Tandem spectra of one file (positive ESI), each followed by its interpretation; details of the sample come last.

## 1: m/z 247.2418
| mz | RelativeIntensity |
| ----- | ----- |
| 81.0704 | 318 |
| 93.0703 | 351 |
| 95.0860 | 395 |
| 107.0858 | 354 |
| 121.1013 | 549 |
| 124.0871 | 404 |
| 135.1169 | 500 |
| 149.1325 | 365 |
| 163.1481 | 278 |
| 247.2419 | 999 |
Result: Ion formula C18H31+; adduct and structure open. (p = 1.00). RT = 499 s.
Fragment ions: 81.0704 = C6H9+ | 93.0703 = C7H9+ | 95.0860 = C7H11+ | 107.0858 = C8H11+ | 121.1013 = C9H13+ | 135.1169 = C10H15+ | 149.1325 = C11H17+ | 163.1481 = C12H19+ | 247.2419 = C18H31+ (precursor)

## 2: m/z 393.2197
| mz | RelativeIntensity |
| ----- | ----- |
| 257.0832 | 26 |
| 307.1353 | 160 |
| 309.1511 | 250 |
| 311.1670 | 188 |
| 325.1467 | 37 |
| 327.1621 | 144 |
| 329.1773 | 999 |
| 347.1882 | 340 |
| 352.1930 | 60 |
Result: Unknown. RT = 493 s

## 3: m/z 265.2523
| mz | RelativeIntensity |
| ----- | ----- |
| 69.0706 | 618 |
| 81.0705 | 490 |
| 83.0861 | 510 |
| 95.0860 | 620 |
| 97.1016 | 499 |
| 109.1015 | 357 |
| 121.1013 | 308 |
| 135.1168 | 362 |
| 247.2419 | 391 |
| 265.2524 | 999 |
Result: Likely formula C18H34O2 ([M+H-H2O]+, ion C18H33O+). Likely class: Fatty Acyls. (p = 0.93). RT = 498 s.
Fragment ions: 69.0706 = C5H9+ | 81.0705 = C6H9+ | 83.0861 = C6H11+ | 95.0860 = C7H11+ | 97.1016 = C7H13+ | 109.1015 = C8H13+ | 121.1013 = C9H13+ | 135.1168 = C10H15+ | 247.2419 = C18H31+ | 265.2524 = C18H33O+ (precursor)

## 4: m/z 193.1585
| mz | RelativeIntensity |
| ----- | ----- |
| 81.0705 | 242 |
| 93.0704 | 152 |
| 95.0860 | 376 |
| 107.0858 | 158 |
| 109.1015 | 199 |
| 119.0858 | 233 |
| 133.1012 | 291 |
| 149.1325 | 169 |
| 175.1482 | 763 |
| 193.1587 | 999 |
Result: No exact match. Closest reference: 12-Hydroxy lauric acid, O=C(O)CCCCCCCCCCCO ([M+H-2H2O]+ 181.1587), shifted by +12.0000 (+C). That gives C13H21O+. RT = 475 s.
Fragment ions: 81.0705 = C6H9+ | 93.0704 = C7H9+ | 95.0860 = C7H11+ | 107.0858 = C8H11+ | 109.1015 = C8H13+ | 119.0858 = C9H11+ | 133.1012 = C10H13+ | 149.1325 = C11H17+ | 175.1482 = C13H19+ | 193.1587 = C13H21O+ (precursor)

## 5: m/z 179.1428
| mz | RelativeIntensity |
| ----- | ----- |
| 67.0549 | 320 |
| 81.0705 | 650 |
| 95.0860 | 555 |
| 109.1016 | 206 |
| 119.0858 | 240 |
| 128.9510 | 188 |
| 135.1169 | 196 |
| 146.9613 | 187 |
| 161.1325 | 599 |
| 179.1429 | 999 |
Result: Ion formula C12H19O+; adduct and structure open. (p = 1.00). RT = 476 s.
Fragment ions: 67.0549 = C5H7+ | 81.0705 = C6H9+ | 95.0860 = C7H11+ | 109.1016 = C8H13+ | 119.0858 = C9H11+ | 135.1169 = C10H15+ | 161.1325 = C12H17+ | 179.1429 = C12H19O+ (precursor)

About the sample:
Sample origin: Mus musculus
Instrument: Q Exactive
Material: blood serum
Extract: 80% methanol
Treatment: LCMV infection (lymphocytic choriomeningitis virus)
Method: C18 RP UHPLC, Q Exactive, positive mode
Project: Lab Serum Samples 11122019
Repository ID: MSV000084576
